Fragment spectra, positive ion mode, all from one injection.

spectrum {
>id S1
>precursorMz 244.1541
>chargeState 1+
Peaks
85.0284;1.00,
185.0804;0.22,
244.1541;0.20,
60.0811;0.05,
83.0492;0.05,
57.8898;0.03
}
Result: [M+H]+ of CAR 5:1, C12H21NO4 (rule-based lipid annotation). RT 1.2 min.
Peak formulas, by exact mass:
244.1541: C12H22NO4+ precursor
185.0804: C9H13O4+ (loss of C3H9N)
85.0284: C4H5O2+
83.0492: C5H7O+
60.0811: C3H10N+

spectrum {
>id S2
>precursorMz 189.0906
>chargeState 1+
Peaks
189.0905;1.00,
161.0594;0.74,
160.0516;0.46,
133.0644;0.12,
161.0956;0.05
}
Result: Ion formula C12H13O2+; adduct and structure open. Confidence 1.00. RT 2.6 min.
Peak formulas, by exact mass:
189.0905: C12H13O2+ precursor
161.0956: C11H13O+ (loss of CO)
161.0594: C10H9O2+ (loss of C2H4)
160.0516: C10H8O2+•
133.0644: C9H9O+ (loss of C3H4O)

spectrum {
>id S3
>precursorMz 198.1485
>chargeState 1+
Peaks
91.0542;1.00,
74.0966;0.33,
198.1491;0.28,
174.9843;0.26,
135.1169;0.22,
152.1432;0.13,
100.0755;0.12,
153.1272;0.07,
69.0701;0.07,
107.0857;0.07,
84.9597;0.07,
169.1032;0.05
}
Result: Ion formula C11H20NO2+; adduct and structure open. Confidence 0.99. RT 3.5 min.
Peak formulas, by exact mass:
198.1491: C11H20NO2+ precursor
153.1272: C10H17O+ (loss of CH3NO)
152.1432: C10H18N+ (loss of CH2O2)
135.1169: C10H15+ (loss of CH5NO2)
107.0857: C8H11+ (loss of C3H9NO2)
100.0755: C5H10NO+ (loss of C6H10O)
91.0542: C7H7+
74.0966: C4H12N+
69.0701: C5H9+

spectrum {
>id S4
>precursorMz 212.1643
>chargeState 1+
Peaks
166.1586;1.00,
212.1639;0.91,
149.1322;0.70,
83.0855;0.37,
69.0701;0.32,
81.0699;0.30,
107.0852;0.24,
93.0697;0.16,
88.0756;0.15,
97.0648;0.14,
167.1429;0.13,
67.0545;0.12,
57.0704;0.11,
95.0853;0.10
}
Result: Ion formula C12H22NO2+; adduct and structure open. Confidence 1.00. RT 3.9 min.
Peak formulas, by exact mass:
212.1639: C12H22NO2+ precursor
167.1429: C11H19O+ (loss of CH3NO)
166.1586: C11H20N+ (loss of CH2O2)
149.1322: C11H17+ (loss of CH5NO2)
107.0852: C8H11+
97.0648: C6H9O+
95.0853: C7H11+
93.0697: C7H9+
88.0756: C4H10NO+
83.0855: C6H11+
81.0699: C6H9+
69.0701: C5H9+
67.0545: C5H7+
57.0704: C4H9+

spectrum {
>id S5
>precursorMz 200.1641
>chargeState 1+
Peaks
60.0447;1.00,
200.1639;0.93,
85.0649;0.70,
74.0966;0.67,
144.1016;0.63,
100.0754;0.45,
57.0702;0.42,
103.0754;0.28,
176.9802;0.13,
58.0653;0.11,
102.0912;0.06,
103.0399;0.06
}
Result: Ion formula C11H22NO2+; adduct and structure open. Confidence 0.99. RT 4.0 min.
Peak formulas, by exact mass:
200.1639: C11H22NO2+ precursor
144.1016: C7H14NO2+ (loss of C4H8)
103.0754: C5H11O2+ (loss of C6H11N)
102.0912: C5H12NO+ (loss of C6H10O)
100.0754: C5H10NO+
85.0649: C5H9O+
74.0966: C4H12N+
60.0447: C2H6NO+
58.0653: C3H8N+
57.0702: C4H9+

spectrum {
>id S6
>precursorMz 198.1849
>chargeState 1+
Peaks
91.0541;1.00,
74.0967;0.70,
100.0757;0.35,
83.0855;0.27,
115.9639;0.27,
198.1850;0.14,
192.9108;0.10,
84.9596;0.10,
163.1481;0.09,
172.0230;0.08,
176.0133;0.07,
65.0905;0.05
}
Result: Ion formula C12H24NO+; adduct and structure open. Confidence 0.99. RT 4.3 min.
Peak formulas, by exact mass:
198.1850: C12H24NO+ precursor
163.1481: C12H19+ (loss of H2O + NH3)
100.0757: C5H10NO+ (loss of C7H14)
91.0541: C7H7+
83.0855: C6H11+
74.0967: C4H12N+

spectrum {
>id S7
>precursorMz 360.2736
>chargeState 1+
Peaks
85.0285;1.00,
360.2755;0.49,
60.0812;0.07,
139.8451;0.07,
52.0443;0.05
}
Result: Ion formula C19H38NO5+; adduct and structure open. Likely class: Fatty Acyls. Confidence 0.97. RT 4.7 min.
Peak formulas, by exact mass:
360.2755: C19H38NO5+ precursor
85.0285: C4H5O2+
60.0812: C3H10N+

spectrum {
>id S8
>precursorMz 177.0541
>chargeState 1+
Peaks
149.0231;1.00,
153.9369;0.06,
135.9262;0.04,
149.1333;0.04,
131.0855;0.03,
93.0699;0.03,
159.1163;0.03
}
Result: Ion formula C10H9O3+; adduct and structure open. Confidence 0.99. RT 5.0 min.
Possible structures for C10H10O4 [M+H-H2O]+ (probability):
Monoethyl phthalate, CCOC(=O)c1ccccc1C(=O)O: 26%
not listed: 74%
Peak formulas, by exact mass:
149.0231: C8H5O3+ (loss of C2H4)

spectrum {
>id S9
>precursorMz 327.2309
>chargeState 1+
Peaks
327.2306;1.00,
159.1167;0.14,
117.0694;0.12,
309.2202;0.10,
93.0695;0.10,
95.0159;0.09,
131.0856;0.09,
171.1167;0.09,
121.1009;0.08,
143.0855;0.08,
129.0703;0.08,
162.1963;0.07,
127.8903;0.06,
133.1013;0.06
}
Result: Ion formula C22H31O2+; adduct and structure open. Confidence 0.99. RT 6.3 min.
Peak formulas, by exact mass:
327.2306: C22H31O2+ precursor
309.2202: C22H29O+ (loss of H2O)
171.1167: C13H15+
159.1167: C12H15+
143.0855: C11H11+
133.1013: C10H13+
131.0856: C10H11+
129.0703: C10H9+
121.1009: C9H13+
117.0694: C9H9+
93.0695: C7H9+

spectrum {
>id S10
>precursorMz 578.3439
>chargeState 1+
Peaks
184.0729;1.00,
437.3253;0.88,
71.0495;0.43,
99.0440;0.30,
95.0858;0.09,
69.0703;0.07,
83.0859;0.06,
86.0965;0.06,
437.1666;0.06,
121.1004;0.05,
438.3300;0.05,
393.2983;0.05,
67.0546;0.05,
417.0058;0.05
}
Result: Ion formula C28H53NO9P+; adduct and structure open. Likely class: Glycerophospholipids. Confidence 0.96. RT 6.7 min.
Peak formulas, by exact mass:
437.3253: C26H45O5+
393.2983: C24H41O4+
184.0729: C5H15NO4P+
121.1004: C9H13+
99.0440: C5H7O2+
95.0858: C7H11+
86.0965: C5H12N+
83.0859: C6H11+
71.0495: C4H7O+
69.0703: C5H9+
67.0546: C5H7+

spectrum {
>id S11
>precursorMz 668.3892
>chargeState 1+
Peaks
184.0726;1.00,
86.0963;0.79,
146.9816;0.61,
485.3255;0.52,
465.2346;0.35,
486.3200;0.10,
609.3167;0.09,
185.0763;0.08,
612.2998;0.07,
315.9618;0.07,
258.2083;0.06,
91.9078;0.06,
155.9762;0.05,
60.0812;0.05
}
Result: Ion formula C33H60NNaO9P+; adduct and structure open. Likely class: Glycerophospholipids. Confidence 0.93. RT 7.0 min.
Peak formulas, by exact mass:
609.3167: C30H51NaO9P+ (loss of C3H9N)
485.3255: C30H45O5+
146.9816: C2H5NaO4P+
86.0963: C5H12N+
60.0812: C3H10N+

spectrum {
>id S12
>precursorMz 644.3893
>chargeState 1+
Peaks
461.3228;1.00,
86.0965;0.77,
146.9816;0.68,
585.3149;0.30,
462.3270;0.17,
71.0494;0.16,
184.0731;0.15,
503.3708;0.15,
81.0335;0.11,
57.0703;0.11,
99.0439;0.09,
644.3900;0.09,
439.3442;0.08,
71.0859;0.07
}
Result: Ion formula C31H60NNaO9P+; adduct and structure open. Likely class: Glycerophospholipids. Confidence 1.00. RT 7.3 min.
Peak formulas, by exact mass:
644.3900: C31H60NNaO9P+ precursor
585.3149: C28H51NaO9P+ (loss of C3H9N)
503.3708: C29H52NaO5+
461.3228: C26H46NaO5+
146.9816: C2H5NaO4P+
99.0439: C5H7O2+
86.0965: C5H12N+
81.0335: C5H5O+
71.0859: C5H11+
71.0494: C4H7O+
57.0703: C4H9+

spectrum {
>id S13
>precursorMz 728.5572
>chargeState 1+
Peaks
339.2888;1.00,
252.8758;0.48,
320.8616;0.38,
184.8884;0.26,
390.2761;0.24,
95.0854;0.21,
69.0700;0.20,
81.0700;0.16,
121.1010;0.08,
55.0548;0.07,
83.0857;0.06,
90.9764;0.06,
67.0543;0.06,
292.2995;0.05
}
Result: Likely formula C41H78NO7P ([M+H]+, ion C41H79NO7P+). Likely class: Glycerophospholipids. Confidence 0.96. RT 11.8 min.
Peak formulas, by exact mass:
390.2761: C20H41NO4P+
339.2888: C21H39O3+
292.2995: C20H38N+
121.1010: C9H13+
95.0854: C7H11+
83.0857: C6H11+
81.0700: C6H9+
69.0700: C5H9+
67.0543: C5H7+
55.0548: C4H7+

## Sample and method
Sample origin: Mus musculus
Mass spectrometer: Q Exactive
Preparation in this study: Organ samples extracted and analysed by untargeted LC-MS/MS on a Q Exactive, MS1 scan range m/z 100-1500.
Sex: female
Dataset: ABX 3D Mouse Plates 22-28
Tags: 3DMouse
Repository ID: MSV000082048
